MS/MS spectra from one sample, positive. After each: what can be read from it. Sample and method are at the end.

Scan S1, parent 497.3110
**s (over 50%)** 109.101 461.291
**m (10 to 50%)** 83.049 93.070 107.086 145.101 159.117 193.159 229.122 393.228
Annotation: Composition C27H45O8+; not identified further. Retention 10.2 min.
Annotated peaks: 461.291 C27H41O6+ loss of 2 H2O | 393.228 C22H33O6+ | 229.122 C15H17O2+ | 193.159 C13H21O+ | 159.117 C12H15+ | 109.101 C8H13+ | 107.086 C8H11+ | 93.070 C7H9+ | 83.049 C5H7O+

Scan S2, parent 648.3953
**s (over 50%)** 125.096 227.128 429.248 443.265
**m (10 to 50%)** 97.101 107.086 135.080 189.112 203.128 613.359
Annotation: C32H58NO12+; most likely C32H54O12 as [M+NH4]+. No structure assigned. Retention 10.4 min.
Annotated peaks: 613.359 C32H53O11+ loss of H2O + NH3 | 443.265 C23H39O8+ | 429.248 C22H37O8+ | 227.128 C12H19O4+ | 203.128 C10H19O4+ | 189.112 C9H17O4+ | 135.080 C9H11O+ | 125.096 C8H13O+ | 107.086 C8H11+ | 97.101 C7H13+

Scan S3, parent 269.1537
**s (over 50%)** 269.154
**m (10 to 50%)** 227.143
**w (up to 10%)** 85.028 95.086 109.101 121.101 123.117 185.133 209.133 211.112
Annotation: Composition C18H21O2+; not identified further. Retention 10.4 min.
Annotated peaks: 269.154 C18H21O2+ (precursor) | 227.143 C16H19O+ loss of C2H2O | 211.112 C15H15O+ loss of C3H6O | 209.133 C16H17+ loss of C2H4O2 | 185.133 C14H17+ loss of C4H4O2 | 123.117 C9H15+ | 121.101 C9H13+ | 109.101 C8H13+ | 95.086 C7H11+ | 85.028 C4H5O2+

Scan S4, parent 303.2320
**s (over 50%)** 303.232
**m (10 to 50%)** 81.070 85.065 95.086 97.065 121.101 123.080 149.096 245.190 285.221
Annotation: Composition C20H31O2+; not identified further. Retention 10.4 min.
Annotated peaks: 303.232 C20H31O2+ (precursor) | 285.221 C20H29O+ loss of H2O | 245.190 C17H25O+ loss of C3H6O | 149.096 C10H13O+ | 123.080 C8H11O+ | 121.101 C9H13+ | 97.065 C6H9O+ | 95.086 C7H11+ | 85.065 C5H9O+ | 81.070 C6H9+

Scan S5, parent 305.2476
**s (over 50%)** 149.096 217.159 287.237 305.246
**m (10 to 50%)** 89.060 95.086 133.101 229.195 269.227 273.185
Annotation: C20H33O2+; most likely C20H32O2 as [M+H]+. No structure assigned. Retention 10.4 min.
Annotated peaks: 305.246 C20H33O2+ (precursor) | 287.237 C20H31O+ loss of H2O | 269.227 C20H29+ loss of 2 H2O | 229.195 C17H25+ loss of C3H8O2 | 217.159 C15H21O+ loss of C5H12O | 149.096 C10H13O+ | 95.086 C7H11+

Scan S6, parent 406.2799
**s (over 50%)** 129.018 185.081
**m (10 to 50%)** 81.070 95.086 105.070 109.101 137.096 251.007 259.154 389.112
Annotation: C20H40NO7+; most likely C20H36O7 as [M+NH4]+. No structure assigned. Retention 10.5 min.
Annotated peaks: 259.154 C13H23O5+ | 185.081 C9H13O4+ | 137.096 C9H13O+ | 129.018 C5H5O4+ | 109.101 C8H13+ | 105.070 C8H9+ | 95.086 C7H11+ | 81.070 C6H9+

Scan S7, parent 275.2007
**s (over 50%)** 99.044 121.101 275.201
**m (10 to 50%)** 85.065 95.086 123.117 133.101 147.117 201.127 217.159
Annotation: Composition C18H27O2+; not identified further. Retention 10.5 min.
Annotated peaks: 275.201 C18H27O2+ (precursor) | 217.159 C15H21O+ loss of C3H6O | 201.127 C14H17O+ loss of C4H10O | 147.117 C11H15+ | 123.117 C9H15+ | 121.101 C9H13+ | 99.044 C5H7O2+ | 95.086 C7H11+ | 85.065 C5H9O+

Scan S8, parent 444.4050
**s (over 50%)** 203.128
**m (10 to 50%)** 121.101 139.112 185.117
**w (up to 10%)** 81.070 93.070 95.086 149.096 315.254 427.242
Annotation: C26H54NO4+; most likely C26H50O4 as [M+NH4]+. No structure assigned. Class: Fatty Acyls. Retention 10.5 min.
Annotated peaks: 203.128 C10H19O4+ | 185.117 C10H17O3+ | 139.112 C9H15O+ | 121.101 C9H13+ | 93.070 C7H9+ | 81.070 C6H9+
Ranked candidates for C26H50O4 [M+NH4]+: Dioctyl sebacate, CCCCCCCCOC(=O)CCCCCCCCC(=O)OCCCCCCCC (27%) | dioctan-3-yl decanedioate, CCCCCC(CC)OC(=O)CCCCCCCCC(=O)OC(CC)CCCCC (6%) | 10-O-octan-3-yl 1-O-octyl decanedioate, CCCCCCCCOC(=O)CCCCCCCCC(=O)OC(CC)CCCCC (5%) | bis (2ethylhexyl) sebacate, CCCCC(CC)COC(=O)CCCCCCCCC(=O)OCC(CC)CCCC (5%) | dioctan-2-yl decanedioate, CCCCCCC(C)OC(=O)CCCCCCCCC(=O)OC(C)CCCCCC (4%) | other (53%)

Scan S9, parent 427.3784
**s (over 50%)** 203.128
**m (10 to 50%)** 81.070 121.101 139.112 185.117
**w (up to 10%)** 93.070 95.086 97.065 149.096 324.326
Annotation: C26H51O4+; most likely C26H50O4 as [M+H]+. No structure assigned. Retention 10.5 min.
Annotated peaks: 203.128 C10H19O4+ | 185.117 C10H17O3+ | 149.096 C10H13O+ | 139.112 C9H15O+ | 121.101 C9H13+ | 97.065 C6H9O+ | 95.086 C7H11+ | 93.070 C7H9+ | 81.070 C6H9+
Ranked candidates for C26H50O4 [M+H]+: bis (2ethylhexyl) sebacate, CCCCC(CC)COC(=O)CCCCCCCCC(=O)OCC(CC)CCCC (23%) | Dioctyl sebacate, CCCCCCCCOC(=O)CCCCCCCCC(=O)OCCCCCCCC (9%) | 10-O-(2-ethylhexyl) 1-O-octyl decanedioate, CCCCCCCCOC(=O)CCCCCCCCC(=O)OCC(CC)CCCC (5%) | bis(6-methylheptyl) decanedioate, CC(C)CCCCCOC(=O)CCCCCCCCC(=O)OCCCCCC(C)C (4%) | other (59%)

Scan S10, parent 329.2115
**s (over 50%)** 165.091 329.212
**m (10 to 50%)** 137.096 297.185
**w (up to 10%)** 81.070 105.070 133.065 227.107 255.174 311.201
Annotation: Composition C21H29O3+; not identified further. Retention 10.5 min.
Annotated peaks: 329.212 C21H29O3+ (precursor) | 311.201 C21H27O2+ loss of H2O | 297.185 C20H25O2+ loss of CH4O | 255.174 C18H23O+ loss of C3H6O2 | 227.107 C15H15O2+ | 165.091 C10H13O2+ | 137.096 C9H13O+ | 133.065 C9H9O+ | 105.070 C8H9+ | 81.070 C6H9+

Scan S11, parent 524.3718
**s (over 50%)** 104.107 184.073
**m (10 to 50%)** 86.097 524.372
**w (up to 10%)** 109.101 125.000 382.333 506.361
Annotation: LPC 18:0, C26H54NO7P, [M+H]+; lysophosphatidylcholine by its class-specific fragments. Retention 10.6 min.
Annotated peaks: 524.372 C26H55NO7P+ (precursor) | 506.361 C26H53NO6P+ loss of H2O | 184.073 C5H15NO4P+ | 125.000 C2H6O4P+ | 104.107 C5H14NO+ | 86.097 C5H12N+

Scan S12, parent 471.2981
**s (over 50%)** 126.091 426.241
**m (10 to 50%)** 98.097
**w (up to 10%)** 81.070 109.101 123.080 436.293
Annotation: Level 4: C23H39FN4O5 | [M+H]+. Retention 10.6 min.
Annotated peaks: 426.241 C21H33FN3O5+ loss of C2H7N | 126.091 C7H12NO+ | 98.097 C6H12N+ | 81.070 C6H9+

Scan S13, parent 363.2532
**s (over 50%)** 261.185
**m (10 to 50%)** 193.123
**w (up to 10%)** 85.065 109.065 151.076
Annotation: Composition C22H35O4+; not identified further. Retention 10.7 min.
Annotated peaks: 261.185 C17H25O2+ | 193.123 C12H17O2+ | 151.076 C9H11O2+ | 109.065 C7H9O+ | 85.065 C5H9O+

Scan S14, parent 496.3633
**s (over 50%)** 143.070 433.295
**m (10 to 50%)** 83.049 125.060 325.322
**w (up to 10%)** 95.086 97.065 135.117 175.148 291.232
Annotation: C28H50NO6+; most likely C28H46O6 as [M+NH4]+. No structure assigned. Retention 10.7 min.
Annotated peaks: 433.295 C26H41O5+ loss of C2H9NO | 291.232 C19H31O2+ | 175.148 C13H19+ | 143.070 C7H11O3+ | 135.117 C10H15+ | 125.060 C7H9O2+ | 97.065 C6H9O+ | 95.086 C7H11+ | 83.049 C5H7O+

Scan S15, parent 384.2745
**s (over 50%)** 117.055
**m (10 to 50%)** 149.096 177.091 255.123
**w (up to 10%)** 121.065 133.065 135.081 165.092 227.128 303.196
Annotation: Composition C21H38NO5+; not identified further. Class: Benzene and substituted derivatives. Retention 10.7 min.
Annotated peaks: 303.196 C19H27O3+ loss of C2H11NO2 | 255.123 C13H19O5+ | 177.091 C11H13O2+ | 165.092 C10H13O2+ | 149.096 C10H13O+ | 135.081 C9H11O+ | 133.065 C9H9O+ | 121.065 C8H9O+ | 117.055 C5H9O3+

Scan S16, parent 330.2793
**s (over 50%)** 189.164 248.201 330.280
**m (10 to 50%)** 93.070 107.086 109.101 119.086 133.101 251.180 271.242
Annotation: Composition C22H36NO+; not identified further. Retention 10.8 min.
Annotated peaks: 330.280 C22H36NO+ (precursor) | 271.242 C20H31+ loss of C2H5NO | 248.201 C16H26NO+ loss of C6H10 | 189.164 C14H21+ | 119.086 C9H11+ | 109.101 C8H13+ | 107.086 C8H11+ | 93.070 C7H9+

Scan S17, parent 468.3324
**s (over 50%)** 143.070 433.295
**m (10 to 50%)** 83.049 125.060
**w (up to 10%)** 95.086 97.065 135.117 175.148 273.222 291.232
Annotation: Composition C26H46NO6+; not identified further. Retention 10.8 min.
Annotated peaks: 433.295 C26H41O5+ loss of H2O + NH3 | 291.232 C19H31O2+ | 273.222 C19H29O+ | 175.148 C13H19+ | 143.070 C7H11O3+ | 135.117 C10H15+ | 125.060 C7H9O2+ | 97.065 C6H9O+ | 95.086 C7H11+ | 83.049 C5H7O+

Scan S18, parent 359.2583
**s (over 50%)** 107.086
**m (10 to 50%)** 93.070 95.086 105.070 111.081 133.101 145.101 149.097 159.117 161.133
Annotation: Level 3: related to the [M+H-H2O]+ ion of Iloprost, CC#CCC(C)C(O)C=CC1C(O)CC2CC(=CCCCC(=O)O)CC21, with +CH4 (+16.0313 Da). That gives C23H35O3+. Treat the relationship as a lead only. Retention 10.9 min.
Annotated peaks: 161.133 C12H17+ | 159.117 C12H15+ | 149.097 C10H13O+ | 107.086 C8H11+ | 105.070 C8H9+ | 95.086 C7H11+ | 93.070 C7H9+

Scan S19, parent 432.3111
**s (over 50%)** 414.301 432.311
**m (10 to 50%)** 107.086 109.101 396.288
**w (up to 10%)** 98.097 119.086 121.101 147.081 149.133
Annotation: Composition C26H42NO4+; not identified further. Retention 11.1 min.
Annotated peaks: 432.311 C26H42NO4+ (precursor) | 414.301 C26H40NO3+ loss of H2O | 149.133 C11H17+ | 147.081 C10H11O+ | 121.101 C9H13+ | 119.086 C9H11+ | 109.101 C8H13+ | 107.086 C8H11+ | 98.097 C6H12N+

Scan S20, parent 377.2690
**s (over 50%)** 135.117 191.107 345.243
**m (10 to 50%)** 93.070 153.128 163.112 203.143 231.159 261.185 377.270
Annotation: C23H37O4+; most likely C23H36O4 as [M+H]+. No structure assigned. Retention 11.4 min.
Annotated peaks: 377.270 C23H37O4+ (precursor) | 345.243 C22H33O3+ loss of CH4O | 261.185 C17H25O2+ | 231.159 C12H23O4+ | 203.143 C14H19O+ | 191.107 C12H15O2+ | 163.112 C11H15O+ | 153.128 C10H17O+ | 135.117 C10H15+ | 93.070 C7H9+

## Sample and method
Source given for the study: Ocean Environmental Samples
Instrument: Q Exactive
Study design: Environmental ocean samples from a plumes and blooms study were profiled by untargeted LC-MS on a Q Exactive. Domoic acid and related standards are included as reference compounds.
Method: Q Exactive LC-MS
Dataset: 220420 PlumesBlooms EnvMetabOrbi
